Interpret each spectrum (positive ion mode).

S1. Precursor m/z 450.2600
strong (>30%): 192.1021 [C11H14NO2+] 220.0972 [C12H14NO3+] 291.1707 [C16H23N2O3+]
medium (5-30%): 150.0916 [C9H12NO+] 231.1707 [C11H23N2O3+] 193.1056 221.1006 319.1656 [C17H23N2O4+] 273.1601 [C16H21N2O2+] 232.1335 [C14H18NO2+]
weak (<5%): 292.1740 260.1284
Interpretation: C23H36N3O6+; most likely C23H35N3O6 as [M+H]+. No structure assigned. Estimated probability 0.99. Observed at 4.2 min.

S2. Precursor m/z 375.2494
strong (>30%): 147.0766 [C5H11N2O3+] 130.0500 [C5H8NO3+]
medium (5-30%): 129.0660 [C5H9N2O2+] 193.1589 [C13H21O+] 175.1484 [C13H19+] 130.0652 [C9H8N+] 211.1695 [C13H23O2+] 109.1013 [C8H13+] 359.1061 102.0551 [C4H8NO2+] 339.2281 [C18H31N2O4+ (2 H2O lost)] 101.0711 [C4H9N2O+] 228.1962 [C13H26NO2+] 183.1745 [C12H23O+] 137.0963 [C9H13O+] 357.2389 [C18H33N2O5+ (H2O lost)] 312.2169 [C17H30NO4+ (CH5NO2 lost)] 119.0856 [C9H11+]
weak (<5%): 334.1619 322.2022 [C18H28NO4+ (2 H2O + NH3 lost)] 123.0805 [C8H11O+] 183.0587
Interpretation: C18H35N2O6+; most likely C18H34N2O6 as [M+H]+. No structure assigned. Class: Carboxylic acids and derivatives. Estimated probability 1.00. Observed at 4.0 min.

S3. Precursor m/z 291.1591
strong (>30%): 291.1593 [C17H23O4+ precursor] 199.1119 [C14H15O+ (C3H8O3 lost)] 217.1226 [C14H17O2+ (C3H6O2 lost)] 259.1331 [C16H19O3+ (CH4O lost)] 213.1276 [C15H17O+ (C2H6O3 lost)] 231.1382 [C15H19O2+ (C2H4O2 lost)] 273.1487 [C17H21O3+ (H2O lost)] 241.1225 [C16H17O2+ (CH6O2 lost)] 171.1170 [C13H15+] 195.1170 [C15H15+ (C2H8O4 lost)]
medium (5-30%): 245.1538 [C16H21O2+ (CH2O2 lost)] 119.0857 [C9H11+] 181.1013 [C14H13+] 185.1327 [C14H17+] 157.1014 [C12H13+] 135.0805 [C9H11O+] 159.0806 [C11H11O+] 107.0492 [C7H7O+] 197.0962 [C14H13O+ (C3H10O3 lost)] 167.0705 [C9H11O3+] 161.0599 [C10H9O2+] 173.0963 [C12H13O+]
Interpretation: Ion formula C17H23O4+; adduct and structure open. Estimated probability 1.00. Observed at 4.4 min.

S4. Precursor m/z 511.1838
strong (>30%): 511.1841 [C26H23N8O4+ precursor] 281.1148 [C14H13N6O+] 293.1147 [C15H13N6O+]
medium (5-30%): 294.1217 [C15H14N6O+•] 346.1513 320.1719 282.1185 483.1892 [C25H23N8O3+ (CO lost)]
weak (<5%): 231.0766 295.1299 377.1473
Interpretation: C26H23N8O4+; most likely C26H22N8O4 as [M+H]+. No structure assigned. Estimated probability 0.98. Observed at 3.9 min.
Candidates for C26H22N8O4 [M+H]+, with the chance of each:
- Guanitrypmycin A2-1, Cn1c(C23CC4C(=O)NC(=Cc5ccc(O)cc5)C(=O)N4C2Nc2ccccc23)nc2c(=O)[nH]c(N)nc21: 0.50
- something else: 0.50

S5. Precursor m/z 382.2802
strong (>30%): 115.0755 [C6H11O2+] 117.0911 [C6H13O2+]
medium (5-30%): 255.0767 175.1331 [C9H19O3+] 173.1175 [C9H17O3+] 254.0926 231.1593
weak (<5%): 227.0817 131.0704 116.0788 366.1090
Interpretation: C18H40NO7+; most likely C18H36O7 as [M+NH4]+. No structure assigned. Class: Organooxygen compounds. Estimated probability 0.95. Observed at 4.1 min.
Candidates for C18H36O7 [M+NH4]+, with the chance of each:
- CC(O)COC(C)COC(C)COC(C)COC(C)COCC1CO1 (in silico): 0.07
- CC(O)COC(C)COCC(C)OCC(C)OCC1COC(C)(C)O1: 0.04
- CC(=O)COCC(C)OCC(C)OCC(C)OCC(C)OCC(C)O (in silico): 0.03
- something else: 0.86

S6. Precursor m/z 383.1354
strong (>30%): 255.0766 [C14H11N2O3+]
medium (5-30%): 254.0927 [C14H12N3O2+] 227.0817 [C13H11N2O2+] 366.1088 [C19H16N3O5+ (NH3 lost)] 256.0801
weak (<5%): 383.1355 [C19H19N4O5+ precursor] 117.0911
Interpretation: C19H19N4O5+; most likely C19H18N4O5 as [M+H]+. No structure assigned. Class: Carboxylic acids and derivatives. Estimated probability 0.99. Observed at 4.1 min.
Candidates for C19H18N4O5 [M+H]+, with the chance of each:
- CC(=O)c1nc(C(=O)NC(CCC(N)=O)C(=O)O)cc2c1[nH]c1ccccc12 (in silico): 0.17
- something else: 0.83

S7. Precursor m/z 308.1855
strong (>30%): 199.1119 [C14H15O+] 107.0493 [C7H7O+] 217.1226 [C14H17O2+ (C3H9NO2 lost)] 213.1276 [C15H17O+ (C2H9NO3 lost)] 259.1333 [C16H19O3+ (CH7NO lost)] 121.0285 [C7H5O2+] 241.1226 [C16H17O2+ (CH9NO2 lost)] 171.1170 [C13H15+] 308.1859 [C17H26NO4+ precursor] 123.0806 [C8H11O+] 231.1382 [C15H19O2+ (C2H7NO2 lost)] 273.1488 [C17H21O3+ (H2O + NH3 lost)] 291.1593 [C17H23O4+ (NH3 lost)] 195.0654 [C10H11O4+] 119.0857 [C9H11+] 195.1170 [C15H15+] 169.0861 [C9H13O3+]
medium (5-30%): 185.1327 [C14H17+] 181.1015 [C14H13+] 152.0708 [C8H10NO2+] 245.1539 [C16H21O2+ (CH5NO2 lost)] 198.0764 [C9H12NO4+]
Interpretation: Ion formula C17H26NO4+; adduct and structure open. Estimated probability 1.00. Observed at 4.5 min.

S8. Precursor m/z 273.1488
strong (>30%): 199.1119 [C14H15O+ (C3H6O2 lost)] 273.1488 [C17H21O3+ precursor] 241.1225 [C16H17O2+ (CH4O lost)] 213.1276 [C15H17O+ (C2H4O2 lost)]
medium (5-30%): 195.1170 [C15H15+ (C2H6O3 lost)] 181.1014 [C14H13+ (C3H8O3 lost)] 171.1171 [C13H15+] 231.1382 [C15H19O2+ (C2H2O lost)] 255.1381 [C17H19O2+ (H2O lost)] 197.0963 [C14H13O+ (C3H8O2 lost)] 167.0705 [C9H11O3+] 185.1326 [C14H17+ (C3H4O3 lost)] 157.1014 [C12H13+] 200.1151 119.0857 [C9H11+]
weak (<5%): 223.1119 [C16H15O+ (CH6O2 lost)] 143.0858 [C11H11+] 245.1540 107.0493 129.0701 155.0857
Interpretation: Ion formula C17H21O3+; adduct and structure open. Estimated probability 1.00. May be an in-source fragment of S3. Observed at 4.4 min.

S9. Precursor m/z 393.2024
strong (>30%): 393.2025 [C20H29N2O6+ precursor] 259.1444 [C15H19N2O2+] 375.1919 [C20H27N2O5+ (H2O lost)]
weak (<5%): 376.1955 100.0758 [C5H10NO+] 260.1479 211.0582
Interpretation: C20H29N2O6+; most likely C20H28N2O6 as [M+H]+. No structure assigned. Class: Diazanaphthalenes. Estimated probability 0.96. Observed at 3.9 min.
Candidates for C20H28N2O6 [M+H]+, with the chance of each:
- Hunanamycin A, Cc1cc2c3c(c1C)C(C)(C)CCn3c(=O)c(=O)n2CC(O)C(O)C(O)CO: 0.49
- Cc1cc2nc(OCC(O)C(O)C(O)CO)c(=O)n3c2c(c1C)C(C)(C)CC3: 0.17
- something else: 0.34

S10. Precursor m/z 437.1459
strong (>30%): 309.0873 [C17H13N2O4+] 193.0861 [C11H13O3+] 419.1354 [C22H19N4O5+ (H2O lost)]
medium (5-30%): 281.0923 [C16H13N2O3+] 437.1459 [C22H21N4O6+ precursor] 308.1032 [C17H14N3O3+] 263.0818 [C16H11N2O2+] 420.1176 [C22H18N3O6+ (NH3 lost)] 310.0906 325.1735 391.1866 402.1087 [C22H16N3O5+ (H2O + NH3 lost)] 291.0768 [C17H11N2O3+] 100.1121 374.1137 [C21H16N3O4+ (CH5NO2 lost)]
weak (<5%): 261.1059 373.1296 392.1897 213.1023
Interpretation: C22H21N4O6+; most likely C22H20N4O6 as [M+H]+. No structure assigned. Estimated probability 0.97. Observed at 4.0 min.
Candidates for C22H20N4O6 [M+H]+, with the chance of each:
- NC(=O)CCC(NC(=O)c1cc2c([nH]c3ccccc32)c(-c2ccc(CO)o2)n1)C(=O)O (in silico): 0.24
- something else: 0.76

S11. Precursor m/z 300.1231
strong (>30%): 150.0916 [C9H12NO+] 105.0700 [C8H9+] 151.0392 [C8H7O3+]
medium (5-30%): 122.0602 [C7H8NO+] 123.0442 [C7H7O2+]
weak (<5%): 151.0948
Interpretation: C17H18NO4+; most likely C17H17NO4 as [M+H]+. No structure assigned. Estimated probability 0.97. Observed at 4.0 min.

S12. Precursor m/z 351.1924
strong (>30%): 192.1021 [C11H14NO2+] 150.0916 [C9H12NO+]
medium (5-30%): 333.1813 [C18H25N2O4+ (H2O lost)] 220.0972 [C12H14NO3+] 132.0809 [C9H10N+] 193.1055
weak (<5%): 120.0809
Interpretation: C18H27N2O5+; most likely C18H26N2O5 as [M+H]+. No structure assigned. Estimated probability 0.99. Observed at 3.9 min.

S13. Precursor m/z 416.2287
strong (>30%): 205.1590 [C14H21O+] 158.1179 [C8H16NO2+] 186.1127 [C9H16NO3+] 257.1863
medium (5-30%): 149.0964 [C10H13O+] 141.0184 [C6H5O4+] 206.1624 285.1813 116.1072
weak (<5%): 416.2293 [C20H34NO8+ precursor] 273.1350 [C13H21O6+] 240.1961 239.1757 231.1708
Interpretation: Ion formula C20H34NO8+; adduct and structure open. Class: Organooxygen compounds. Estimated probability 0.97. Observed at 4.1 min.

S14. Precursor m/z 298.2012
strong (>30%): 245.1539 [C16H21O2+ (2 H2O + NH3 lost)] 184.0970 [C9H14NO3+] 121.1013 [C9H13+] 185.1327 [C14H17+] 107.0856 [C8H11+] 203.1433 [C14H19O+ (C2H9NO3 lost)] 217.1590 [C15H21O+ (CH7NO3 lost)]
medium (5-30%): 263.1645 [C16H23O3+ (H2O + NH3 lost)] 138.0915 [C8H12NO+] 227.1433 [C16H19O+ (H9NO3 lost)] 202.1075 [C9H16NO4+ (C7H12 lost)] 166.0865 [C9H12NO2+] 244.1699 [C16H22NO+ (3 H2O lost)] 199.1483 [C15H19+ (CH9NO4 lost)] 109.1013 [C8H13+] 139.0755 [C8H11O2+] 262.1804 [C16H24NO2+ (2 H2O lost)] 167.0705 [C9H11O3+] 175.1484 [C13H19+] 185.0811 [C9H13O4+] 246.1572 183.1171 [C14H15+]
Interpretation: Ion formula C16H28NO4+; adduct and structure open. Estimated probability 1.00. Observed at 4.3 min.

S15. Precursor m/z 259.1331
strong (>30%): 241.1225 [C16H17O2+ (H2O lost)] 259.1331 [C16H19O3+ precursor] 199.1119 [C14H15O+ (C2H4O2 lost)] 213.1275 [C15H17O+ (CH2O2 lost)]
medium (5-30%): 171.1170 [C13H15+ (C3H4O3 lost)] 231.1382 [C15H19O2+ (CO lost)] 242.1259 185.1326 [C14H17+ (C2H2O3 lost)] 195.1170 [C15H15+ (CH2O2 + H2O lost)] 200.1152 197.0963 [C14H13O+ (C2H6O2 lost)]
weak (<5%): 147.0805 [C10H11O+] 181.1014 [C14H13+ (C2H6O3 lost)] 157.1014 [C12H13+] 119.0857 [C9H11+] 121.0649 [C8H9O+] 214.1308 143.0857 217.1228 105.0700
Interpretation: Ion formula C16H19O3+; adduct and structure open. Estimated probability 1.00. Observed at 3.9 min.

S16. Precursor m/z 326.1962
strong (>30%): 107.0492 [C7H7O+] 199.1118 [C14H15O+] 195.0653 [C10H11O4+] 259.1331 [C16H19O3+ (CH9NO2 lost)] 217.1225 [C14H17O2+] 123.0805 [C8H11O+] 171.0653 [C8H11O4+] 121.0285 [C7H5O2+] 241.1224 [C16H17O2+ (CH11NO3 lost)] 273.1487 [C17H21O3+ (2 H2O + NH3 lost)] 213.1275 [C15H17O+] 170.0813 [C8H12NO3+] 231.1381 [C15H19O2+ (C2H9NO3 lost)] 169.0860 [C9H13O3+] 198.0762 [C9H12NO4+] 171.1169 [C13H15+] 291.1592 [C17H23O4+ (H2O + NH3 lost)] 212.0918 [C10H14NO4+]
medium (5-30%): 152.0707 [C8H10NO2+] 308.1858 [C17H26NO4+ (H2O lost)] 195.1169 [C15H15+] 180.0656 [C9H10NO3+]
Interpretation: Ion formula C17H28NO5+; adduct and structure open. Estimated probability 1.00. Observed at 4.4 min.

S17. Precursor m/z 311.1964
strong (>30%): 198.0762 [C9H12NO4+] 259.1331 217.1226 [C14H17O2+ (C2H10N2O2 lost)] 199.1119 [C14H15O+] 294.1703 [C16H24NO4+ (NH3 lost)]
medium (5-30%): 121.0285 [C7H5O2+] 152.0708 [C8H10NO2+] 277.1437 241.1225 276.1597 [C16H22NO3+ (H2O + NH3 lost)] 258.1491 [C16H20NO2+ (2 H2O + NH3 lost)] 180.0657 [C9H10NO3+] 123.0805 [C8H11O+] 107.0492 [C7H7O+] 181.0497 [C9H9O4+] 231.1382 [C15H19O2+ (CH8N2O2 lost)] 213.1275 [C15H17O+ (CH10N2O3 lost)] 171.1170 [C13H15+] 154.0864 [C8H12NO2+] 119.0857 [C9H11+] 138.0551 [C7H8NO2+] 235.1331 [C14H19O3+ (C2H8N2O lost)]
Interpretation: C16H27N2O4+; most likely C16H23NO4 as [M+NH4]+. No structure assigned. Estimated probability 0.99. Observed at 4.4 min.
Candidates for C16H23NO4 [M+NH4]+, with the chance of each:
- Streptimidone, C=CC(C)=CC(C)C(=O)CC(O)CC1CC(=O)NC(=O)C1: 0.10
- C=CC(C)=CC(C)C(=O)C=CCC(CC(N)=O)CC(=O)O: 0.04
- something else: 0.86

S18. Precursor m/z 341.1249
strong (>30%): 324.0982 [C17H14N3O4+ (NH3 lost)] 213.0660 [C12H9N2O2+] 341.1248 [C17H17N4O4+ precursor] 212.0820 [C12H10N3O+]
medium (5-30%): 295.1193 [C16H15N4O2+ (CH2O2 lost)] 185.0711 [C11H9N2O+] 325.1015
weak (<5%): 214.0695 323.1144 300.1784 183.0654
Interpretation: C17H17N4O4+; most likely C17H16N4O4 as [M+H]+. No structure assigned. Class: Carboxylic acids and derivatives. Estimated probability 1.00. Observed at 4.1 min.
Candidates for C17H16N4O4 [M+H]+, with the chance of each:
- NC(=O)CCC(NC(=O)c1cc2c(cn1)[nH]c1ccccc12)C(=O)O: 0.11
- NC(=O)CCC(NC(=O)c1nccc2c1[nH]c1ccccc12)C(=O)O (in silico): 0.09
- something else: 0.80

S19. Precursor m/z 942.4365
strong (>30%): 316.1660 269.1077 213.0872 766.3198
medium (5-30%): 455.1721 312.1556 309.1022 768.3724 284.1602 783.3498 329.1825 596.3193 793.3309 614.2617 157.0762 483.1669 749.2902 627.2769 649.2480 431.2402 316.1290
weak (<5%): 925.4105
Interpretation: No annotation. Observed at 4.1 min.

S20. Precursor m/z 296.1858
strong (>30%): 182.0813 [C9H12NO3+] 140.0706 [C7H10NO2+] 200.0918 [C9H14NO4+ (C7H12 lost)]
medium (5-30%): 183.0653 [C9H11O4+] 154.0863 [C8H12NO2+] 243.1381 [C16H19O2+ (2 H2O + NH3 lost)] 138.0550 [C7H8NO2+] 260.1647 [C16H22NO2+ (2 H2O lost)] 201.1274 [C14H17O+ (C2H9NO3 lost)] 261.1487 [C16H21O3+ (H2O + NH3 lost)] 279.1593 [C16H23O4+ (NH3 lost)] 219.1381 [C14H19O2+ (C2H7NO2 lost)] 173.1326 [C13H17+] 165.0547 [C9H9O3+] 278.1752 [C16H24NO3+ (H2O lost)] 183.1169 [C14H15+] 119.0856 [C9H11+] 123.0805 [C8H11O+] 123.0441 [C7H7O2+] 235.1330 [C14H19O3+ (C2H7NO lost)] 164.0707 [C9H10NO2+]
weak (<5%): 141.0546 [C7H9O3+]
Interpretation: Ion formula C16H26NO4+; adduct and structure open. Estimated probability 1.00. Observed at 4.5 min.

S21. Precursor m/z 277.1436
strong (>30%): 277.1436 [C16H21O4+ precursor] 259.1331 [C16H19O3+ (H2O lost)] 217.1225 [C14H17O2+ (C2H4O2 lost)] 199.1118 [C14H15O+ (C2H6O3 lost)] 241.1224 [C16H17O2+ (2 H2O lost)] 171.1169 [C13H15+]
medium (5-30%): 135.0805 [C9H11O+] 213.1275 [C15H17O+ (CH2O2 + H2O lost)] 231.1382 [C15H19O2+ (CH2O2 lost)] 258.1490 181.1013 [C14H13+ (C2H8O4 lost)] 123.0805 [C8H11O+] 157.1014 [C12H13+] 195.1169 [C15H15+ (CH6O4 lost)] 107.0492 [C7H7O+] 119.0856 [C9H11+] 200.1150 121.0285 [C7H5O2+] 218.1260 260.1364 185.1326 [C14H17+ (C2H4O4 lost)] 139.0390 [C7H7O3+]
Interpretation: Ion formula C16H21O4+; adduct and structure open. Estimated probability 1.00. Observed at 4.3 min.

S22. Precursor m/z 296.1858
strong (>30%): 182.0813 [C9H12NO3+] 200.0919 [C9H14NO4+ (C7H12 lost)] 201.1275 [C14H17O+ (C2H9NO3 lost)] 243.1383 [C16H19O2+ (2 H2O + NH3 lost)]
medium (5-30%): 261.1488 [C16H21O3+ (H2O + NH3 lost)] 165.0548 [C9H9O3+] 260.1648 [C16H22NO2+ (2 H2O lost)] 183.0654 [C9H11O4+] 164.0708 [C9H10NO2+] 219.1382 [C14H19O2+ (C2H7NO2 lost)] 159.1170 [C12H15+] 278.1753 [C16H24NO3+ (H2O lost)] 197.1326 [C15H17+ (CH9NO4 lost)] 183.1169 [C14H15+] 109.1013 [C8H13+] 173.1327 [C13H17+] 215.1433 [C15H19O+ (CH7NO3 lost)] 127.1118 [C8H15O+] 125.0962 [C8H13O+] 225.1276 [C16H17O+ (H9NO3 lost)] 107.0856 [C8H11+] 123.0442 [C7H7O2+]
Interpretation: Ion formula C16H26NO4+; adduct and structure open. Estimated probability 1.00. Observed at 4.0 min.

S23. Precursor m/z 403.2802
strong (>30%): 129.1024 [C6H13N2O+] 403.2807 [C20H39N2O6+ precursor] 271.2019 [C14H27N2O3+] 243.1707 [C12H23N2O3+]
medium (5-30%): 198.1491 [C11H20NO2+] 253.1913 [C14H25N2O2+] 261.1812 [C12H25N2O4+] 289.2125 [C14H29N2O4+] 180.1385 [C11H18NO+] 114.1279 [C7H16N+] 245.0382 193.0861 [C11H13O3+] 225.1600 [C12H21N2O2+] 147.1130 [C6H15N2O2+] 141.0184 [C6H5O4+] 130.0864 [C6H12NO2+] 385.2702 [C20H37N2O5+ (H2O lost)] 208.1698 [C13H22NO+] 353.1388 235.1808 272.2054 257.1863 [C13H25N2O3+]
Interpretation: C20H39N2O6+; most likely C20H38N2O6 as [M+H]+. No structure assigned. Estimated probability 0.73. Observed at 4.1 min.
Candidates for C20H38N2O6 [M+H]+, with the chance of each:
- CC(C)C(CNC(=O)OC(C)(C)C)N(C(=O)OC(C)(C)C)C(=O)OC(C)(C)C: 0.07
- CC(C)(C)OC(=O)NCCCCC(NC(=O)OC(C)(C)C)C(=O)OC(C)(C)C: 0.06
- CNCCCC(C(=O)OC(C)(C)C)N(C(=O)OC(C)(C)C)C(=O)OC(C)(C)C: 0.04
- something else: 0.83

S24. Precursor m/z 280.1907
strong (>30%): 245.1539 [C16H21O2+ (H2O + NH3 lost)] 121.1013 [C9H13+] 185.1327 [C14H17+ (C2H9NO3 lost)] 107.0856 [C8H11+] 263.1644 [C16H23O3+ (NH3 lost)]
medium (5-30%): 203.1432 [C14H19O+ (C2H7NO2 lost)] 262.1804 [C16H24NO2+ (H2O lost)] 244.1698 [C16H22NO+ (2 H2O lost)] 217.1590 [C15H21O+ (CH5NO2 lost)] 227.1432 [C16H19O+ (2 H2O + NH3 lost)] 109.1013 [C8H13+] 199.1483 [C15H19+ (CH7NO3 lost)] 175.1483 [C13H19+] 246.1571 280.1910 [C16H26NO3+ precursor] 183.1170 [C14H15+ (C2H11NO3 lost)] 157.1014 201.1274 [C14H17O+ (C2H9NO2 lost)] 159.1170 [C12H15+]
weak (<5%): 143.0856 [C11H11+] 186.1359 105.0700 [C8H9+]
Interpretation: Level 3: related to the [M+H]+ ion of Cycloheximide, CC1CC(C)C(=O)C(C(O)CC2CC(=O)N=C(O)C2)C1, with +CH2 -O (-1.9793 Da). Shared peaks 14, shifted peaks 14. Ion C16H26NO3+, neutral C16H25NO3. The scaffold is a hypothesis. Observed at 4.3 min.

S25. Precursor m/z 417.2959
strong (>30%): 417.2963 [C21H41N2O6+ precursor] 129.1023 [C6H13N2O+] 271.2018 [C14H27N2O3+] 257.1862 [C13H25N2O3+]
medium (5-30%): 253.1912 [C14H25N2O2+] 289.2123 [C14H29N2O4+] 285.2175 [C15H29N2O3+] 147.1129 [C6H15N2O2+] 239.1756 [C13H23N2O2+] 130.0864 [C6H12NO2+] 275.1967 [C13H27N2O4+] 208.1698 [C13H22NO+] 272.2054 235.1807 194.1541 [C12H20NO+] 399.2859 [C21H39N2O5+ (H2O lost)]
weak (<5%): 267.2070 [C15H27N2O2+] 155.0816 [C7H11N2O2+] 212.1647 130.1056 254.1752 258.1898
Interpretation: C21H41N2O6+; most likely C21H40N2O6 as [M+H]+. No structure assigned. Class: Carboxylic acids and derivatives. Estimated probability 0.99. Observed at 4.4 min.

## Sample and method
Species: Streptomyces sp.
Mass spectrometer: Q Exactive
Time: 14 days
Material: culture extract
Extract: methanol
Method: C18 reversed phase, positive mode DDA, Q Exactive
Medium: ISP-2 agar
Title: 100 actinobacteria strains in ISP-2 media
